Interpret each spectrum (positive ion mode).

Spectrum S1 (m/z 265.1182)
107.086, 2 = C8H11+; 119.086, 2 = C9H11+; 120.081, 12 = C8H10N+; 124.076, 2 = C7H10NO+; 145.101, 2 = C11H13+; 149.133, 3 = C11H17+; 151.087, 2 = C8H11N2O+; 174.078, 3; 174.093, 2 = C11H12NO+; 177.090, 3; 202.086, 2 = C12H12NO2+; 203.118, 7 = C12H15N2O+; 219.065, 2 = C12H11O4+; 219.117, 11; 219.150, 3; 220.097, 4 = C12H14NO3+; 220.133, 2; 221.129, 2 = C12H17N2O2+; 229.100, 11; 229.134, 6; 233.127, 3; 237.124, 10 = C12H17N2O3+; 247.067, 2; 247.108, 38 = C13H15N2O3+; 247.145, 36; 248.092, 3 = C13H14NO4+; 248.129, 2; 265.118, 100 = C13H17N2O4+ precursor
-> The ion is C13H17N2O4+. RT 3.0 min.

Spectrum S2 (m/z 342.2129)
87.044, 30 = C4H7O2+; 89.060, 32 = C4H9O2+; 103.039, 57 = C4H7O3+; 124.076, 7; 131.071, 10 = C6H11O3+; 133.086, 28 = C6H13O3+; 150.091, 7 = C9H12NO+; 177.114, 6; 200.140, 6; 232.098, 9; 234.113, 6; 251.149, 8 = C11H23O6+; 260.092, 7; 261.075, 7; 264.033, 6; 264.089, 6; 269.159, 7 = C11H25O7+; 278.103, 22; 289.108, 9; 296.115, 12; 297.154, 100 = C12H25O8+; 306.098, 27; 306.132, 6; 307.080, 7; 307.117, 11; 324.107, 62; 325.094, 7; 325.133, 22
-> Ion C14H32NO8+, likely [M+NH4]+ of C14H28O8; structure open. RT 3.0 min.

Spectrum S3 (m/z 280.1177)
149.024, 4 = C8H5O3+; 150.027, 4; 189.078, 8; 202.087, 3; 216.066, 4; 244.097, 3; 248.092, 100 = C13H14NO4+; 262.071, 5; 262.105, 10; 280.118, 61 = C14H18NO5+ precursor
-> The ion is C14H18NO5+. RT 3.1 min.

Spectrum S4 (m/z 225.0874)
93.070, 1 = C7H9+; 105.034, 2 = C7H5O+; 105.070, 2 = C8H9+; 107.086, 1 = C8H11+; 121.065, 1 = C8H9O+; 123.081, 1 = C8H11O+; 124.076, 3 = C7H10NO+; 133.066, 1; 133.076, 3 = C8H9N2+; 133.102, 1; 137.097, 1 = C9H13O+; 147.056, 1 = C8H7N2O+; 151.076, 3 = C9H11O2+; 161.071, 14 = C9H9N2O+; 161.096, 3; 163.033, 5; 164.071, 4 = C9H10NO2+; 165.055, 1 = C9H9O3+; 165.091, 3; 179.082, 14 = C9H11N2O2+; 179.107, 2; 180.090, 4 = C9H12N2O2+•; 181.076, 17; 189.067, 1; 207.078, 33 = C10H11N2O3+; 207.115, 6; 208.097, 2; 225.088, 100 = C10H13N2O4+ precursor
-> Ion C10H13N2O4+, likely [M+H]+ of C10H12N2O4; structure open. RT 3.1 min.

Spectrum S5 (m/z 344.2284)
89.060, 100 = C4H9O2+ from *CCOCCO; 133.086, 71 = C6H13O3+ from *CCOCCOCCO; 177.112, 16 = C8H17O4+ from *CCOCCOCCOCCO; 221.138, 3; 239.149, 4; 283.174, 4; 309.097, 4; 326.124, 4; 327.108, 3; 327.202, 45 = C14H31O8+
-> heptaethylene glycol, OCCOCCOCCOCCOCCOCCOCCO; C14H30O8, [M+NH4]+. No standard was run. Likely class: Organooxygen compounds. RT 3.2 min.
Ranked candidates for C14H30O8 [M+NH4]+: heptaethylene glycol, OCCOCCOCCOCCOCCOCCOCCO, p=95% | none of these, p=5%

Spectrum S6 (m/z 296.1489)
105.070, 3 = C8H9+; 132.081, 2 = C9H10N+; 133.065, 2 = C9H9O+; 148.075, 2 = C9H10NO+; 149.096, 15 = C10H13O+; 161.096, 2 = C11H13O+; 165.091, 16 = C10H13O2+; 178.087, 2 = C10H12NO2+; 190.123, 2 = C12H16NO+; 191.107, 8 = C12H15O2+; 192.102, 8 = C11H14NO2+; 206.082, 2 = C11H12NO3+; 208.134, 8 = C12H18NO2+; 218.083, 2 = C12H12NO3+; 223.134, 4 = C13H19O3+; 232.099, 2; 232.133, 2 = C14H18NO2+; 234.113, 2 = C13H16NO3+; 238.107, 7 = C12H16NO4+; 250.108, 8 = C13H16NO4+; 250.144, 26 = C14H20NO3+; 251.145, 5; 254.138, 2 = C13H20NO4+; 260.093, 2; 278.104, 8; 278.140, 6 = C15H20NO4+; 279.133, 4; 296.150, 100 = C15H22NO5+ precursor
-> Ion C15H22NO5+, likely [M+H]+ of C15H21NO5; structure open. RT 3.3 min.

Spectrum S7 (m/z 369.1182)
138.055, 13; 147.081, 14 = C10H11O+; 159.080, 22 = C11H11O+; 185.097, 26 = C13H13O+; 201.092, 22 = C13H13O2+; 203.070, 14 = C12H11O3+; 215.107, 28 = C14H15O2+; 217.086, 37 = C13H13O3+; 231.103, 30; 233.117, 15 = C14H17O3+; 241.087, 15 = C15H13O3+; 245.081, 14 = C14H13O4+; 259.097, 53 = C15H15O4+; 261.113, 15 = C15H17O4+; 277.108, 24 = C15H17O5+; 287.092, 52 = C16H15O5+; 287.128, 35; 291.089, 14; 305.102, 53 = C16H17O6+; 305.137, 14; 315.088, 13 = C17H15O6+; 323.116, 42; 333.099, 50; 333.136, 24; 351.110, 60 = C17H19O8+; 351.150, 29; 352.143, 14; 369.119, 100 = C17H21O9+ precursor
-> Ion formula probably C17H21O9+. RT 3.3 min.

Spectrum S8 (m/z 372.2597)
89.060, 96 = C4H9O2+; 91.058, 5; 103.039, 26 = C4H7O3+; 133.086, 83 = C6H13O3+; 177.112, 29 = C8H17O4+; 203.107, 4 = C13H15O2+; 221.139, 6; 245.081, 4; 245.118, 6; 263.092, 6; 273.112, 16; 283.174, 6 = C12H27O7+; 290.105, 4; 291.087, 13; 291.123, 13; 301.107, 6; 309.096, 12; 309.132, 5; 319.082, 11; 319.120, 14; 327.201, 100 = C14H31O8+; 336.111, 5; 337.092, 11; 337.129, 15; 354.120, 12; 355.102, 12; 355.141, 11; 372.261, 5 = C16H38NO8+ precursor
-> Ion C16H38NO8+, likely [M+NH4]+ of C16H34O8; structure open. Likely class: Organooxygen compounds. RT 3.3 min.
Ranked candidates for C16H34O8 [M+NH4]+: CCOCCOCCOCCOCCOCCOCCOCCO, p=20% | none of these, p=80%

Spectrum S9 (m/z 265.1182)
83.061, 5 = C4H7N2+; 84.045, 19 = C4H6NO+; 91.054, 16 = C7H7+ benzyl/tropylium; 101.071, 3 = C4H9N2O+; 129.066, 11 = C5H9N2O2+; 130.050, 100 = C5H8NO3+ from *C(CCC(=N)O)C(=O)O; 136.076, 18 = C8H10NO+ from *N=C(O)Cc1ccccc1; 147.076, 11 = C5H11N2O3+; 178.123, 3; 206.117, 4; 247.108, 5 = C13H15N2O3+; 247.146, 5; 248.090, 5; 265.116, 13 = C13H17N2O4+ precursor
-> [M+H]+, C13H16N2O4, N=C(O)CCC(N=C(O)Cc1ccccc1)C(=O)O, Phenylacetylglutamine [level 2]. Compound class: Carboxylic acids and derivatives. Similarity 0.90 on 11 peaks. RT 3.4 min.

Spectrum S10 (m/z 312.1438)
80.050, 8 = C5H6N+; 88.040, 12 = C3H6NO2+; 93.070, 3; 95.086, 14 = C7H11+; 119.086, 4 = C9H11+; 126.055, 10 = C6H8NO2+; 131.086, 3; 133.101, 10 = C10H13+; 152.071, 7 = C8H10NO2+; 161.096, 17 = C11H13O+; 163.075, 7 = C10H11O2+; 175.112, 10 = C12H15O+; 191.107, 7 = C12H15O2+; 193.123, 18 = C12H17O2+; 202.122, 11 = C13H16NO+; 203.106, 11; 220.097, 8 = C12H14NO3+; 220.133, 11 = C13H18NO2+; 230.116, 4; 248.091, 8 = C13H14NO4+; 248.128, 22 = C14H18NO3+; 266.104, 9 = C13H16NO5+; 266.138, 77 = C14H20NO4+; 276.089, 7; 276.124, 7 = C15H18NO4+; 294.097, 19; 294.128, 20; 312.143, 100 = C15H22NO6+ precursor
-> Ion C15H22NO6+, likely [M+H]+ of C15H21NO6; structure open. RT 3.4 min.
Ranked candidates for C15H21NO6 [M+H]+: Domoic acid, CC(=CC=CC(C)C(=O)O)C1CNC(C(=O)O)C1CC(=O)O, p=11% | none of these, p=89%

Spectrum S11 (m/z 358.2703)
87.044, 19 = C4H7O2+; 89.060, 40; 103.039, 66 = C4H7O3+; 114.092, 34 = C6H12NO+; 131.070, 5 = C6H11O3+; 132.103, 4 = C6H14NO2+; 133.086, 46; 147.065, 8 = C6H11O4+; 175.097, 5 = C8H15O4+; 177.113, 8; 209.166, 4 = C12H21N2O+; 227.176, 4 = C12H23N2O2+; 228.160, 25 = C12H22NO3+; 245.186, 22 = C12H25N2O3+; 277.107, 12; 294.099, 4; 295.117, 10; 305.102, 12; 305.137, 4; 322.094, 4; 322.130, 5; 323.113, 24; 323.148, 5; 340.261, 9 = C18H34N3O3+; 341.121, 16; 341.182, 28; 341.244, 11 = C18H33N2O4+; 358.271, 100 = C18H36N3O4+ precursor
-> Ion C18H36N3O4+, likely [M+H]+ of C18H35N3O4; structure open. RT 3.5 min.
Ranked candidates for C18H35N3O4 [M+H]+: 6-[6-(6-aminohexanoylamino)hexanoylamino]hexanoic acid, NCCCCCC(=O)NCCCCCC(=O)NCCCCCC(=O)O, p=49% | none of these, p=51%

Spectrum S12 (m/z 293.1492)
102.091, 10 = C5H12NO+; 124.076, 4 = C7H10NO+; 150.091, 4 = C9H12NO+; 159.117, 4 = C12H15+; 193.139, 4; 202.107, 6 = C9H16NO4+; 202.124, 4 = C13H16NO+; 229.087, 4 = C14H13O3+; 229.135, 16; 230.118, 4 = C14H16NO2+; 230.140, 4; 233.131, 7; 247.147, 10; 248.127, 3; 249.161, 4 = C14H21N2O2+; 257.128, 6 = C15H17N2O2+; 258.113, 9 = C15H16NO3+; 264.124, 5 = C14H18NO4+; 275.102, 6; 275.139, 88 = C15H19N2O3+; 276.122, 10; 293.150, 100 = C15H21N2O4+ precursor
-> The ion is C15H21N2O4+. RT 3.5 min.

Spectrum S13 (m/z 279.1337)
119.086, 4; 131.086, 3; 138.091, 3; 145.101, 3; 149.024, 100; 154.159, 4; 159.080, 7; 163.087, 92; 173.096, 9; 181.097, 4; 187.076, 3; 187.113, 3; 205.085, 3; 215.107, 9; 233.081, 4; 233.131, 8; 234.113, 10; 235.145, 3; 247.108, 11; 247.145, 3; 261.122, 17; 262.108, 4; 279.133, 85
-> Unassigned. RT 3.5 min.

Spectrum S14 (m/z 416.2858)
87.044, 7 = C4H7O2+; 89.060, 100 = C4H9O2+; 103.039, 22 = C4H7O3+; 133.086, 88 = C6H13O3+; 177.113, 25 = C8H17O4+; 217.087, 7; 219.102, 6 = C13H15O3+; 229.087, 8; 229.122, 6; 247.097, 7; 275.090, 6; 289.108, 9; 299.094, 9; 299.127, 6; 317.102, 33; 317.136, 7; 335.112, 19; 335.151, 17; 345.097, 14; 345.135, 10; 353.121, 12; 363.107, 35; 363.147, 18; 371.228, 71 = C16H35O9+; 381.115, 32; 381.159, 9; 399.130, 20; 416.289, 12 = C18H42NO9+ precursor
-> Ion C18H42NO9+, likely [M+NH4]+ of C18H38O9; structure open. Likely class: Organooxygen compounds. RT 3.6 min.

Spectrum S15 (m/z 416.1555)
87.044, 4; 89.060, 100 = C4H9O2+; 103.039, 9 = C4H7O3+; 133.086, 85 = C6H13O3+; 177.113, 30 = C8H17O4+; 221.139, 8 = C10H21O5+; 245.117, 3; 271.096, 4; 283.175, 9; 289.106, 4; 291.122, 3; 299.093, 3; 317.102, 10 = C17H17O6+; 317.136, 5; 321.096, 4; 327.201, 4; 335.112, 18 = C17H19O7+; 335.146, 4; 345.096, 7 = C18H17O7+; 345.134, 7; 353.123, 9 = C17H21O8+; 363.107, 17 = C18H19O8+; 363.146, 11; 371.228, 70; 381.117, 30; 381.151, 4; 398.166, 4; 399.130, 7 = C18H23O10+
-> Ion C18H26NO10+, likely [M+NH4]+ of C18H22O10; structure open. RT 3.6 min.

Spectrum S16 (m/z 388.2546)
87.044, 4; 89.060, 100 = C4H9O2+ from *CCOCCO; 133.086, 71 = C6H13O3+ from *CCOCCOCCO; 177.112, 22 = C8H17O4+ from *CCOCCOCCOCCO; 221.139, 3; 283.175, 3; 327.202, 3; 371.228, 34 = C16H35O9+
-> Octaethylene glycol, OCCOCCOCCOCCOCCOCCOCCOCCO; C16H34O9, [M+NH4]+. No standard was run. Likely class: Organooxygen compounds. RT 3.6 min.
Ranked candidates for C16H34O9 [M+NH4]+: Octaethylene glycol, OCCOCCOCCOCCOCCOCCOCCOCCO, p=92% | none of these, p=8%

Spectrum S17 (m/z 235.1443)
175.124, 4 = C11H15N2+; 179.107, 4; 203.118, 100 = C12H15N2O+; 217.136, 4; 235.145, 39 = C13H19N2O2+ precursor
-> Ion C13H19N2O2+, likely [M+H]+ of C13H18N2O2; structure open. RT 3.6 min.

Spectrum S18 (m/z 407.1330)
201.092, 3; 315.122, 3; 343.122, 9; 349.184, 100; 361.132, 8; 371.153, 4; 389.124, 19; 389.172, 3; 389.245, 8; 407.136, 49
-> Unknown. RT 3.7 min.

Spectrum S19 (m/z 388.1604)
89.060, 13 = C4H9O2+; 187.111, 11 = C13H15O+; 201.090, 12 = C13H13O2+; 215.107, 13 = C14H15O2+; 229.123, 14 = C15H17O2+; 235.098, 13 = C13H15O4+; 243.102, 14 = C15H15O3+; 247.096, 29 = C14H15O4+; 261.112, 14 = C15H17O4+; 271.132, 13; 279.123, 11 = C15H19O5+; 289.107, 54 = C16H17O5+; 289.139, 11; 307.083, 14 = C15H15O7+; 307.118, 70 = C16H19O6+; 307.152, 14; 317.102, 32 = C17H17O6+; 317.136, 12; 325.094, 20; 325.127, 36; 335.075, 18; 335.113, 79 = C17H19O7+; 335.148, 22; 353.088, 32; 353.124, 100 = C17H21O8+; 353.161, 15; 370.178, 16; 371.134, 45 = C17H23O9+
-> Ion C17H26NO9+, likely [M+NH4]+ of C17H22O9; structure open. Likely class: Prenol lipids. RT 3.8 min.

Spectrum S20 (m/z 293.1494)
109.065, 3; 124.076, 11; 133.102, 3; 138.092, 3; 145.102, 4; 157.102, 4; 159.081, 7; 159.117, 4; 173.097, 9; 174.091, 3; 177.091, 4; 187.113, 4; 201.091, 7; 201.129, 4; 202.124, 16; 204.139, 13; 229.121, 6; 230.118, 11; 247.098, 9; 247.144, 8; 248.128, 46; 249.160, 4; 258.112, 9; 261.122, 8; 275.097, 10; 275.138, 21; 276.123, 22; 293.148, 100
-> No confident match or formula. RT 3.8 min.

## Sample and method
Source given for the study: environmental samples
Mass spectrometer: Q-Exactive
Study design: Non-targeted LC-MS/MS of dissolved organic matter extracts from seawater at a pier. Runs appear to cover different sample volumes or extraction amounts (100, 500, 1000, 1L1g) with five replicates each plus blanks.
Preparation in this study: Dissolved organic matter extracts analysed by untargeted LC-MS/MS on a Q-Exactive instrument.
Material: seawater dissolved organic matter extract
Method: Q-Exactive LC-MS/MS
Data set: DOM Scripps Pier - 02162016
MassIVE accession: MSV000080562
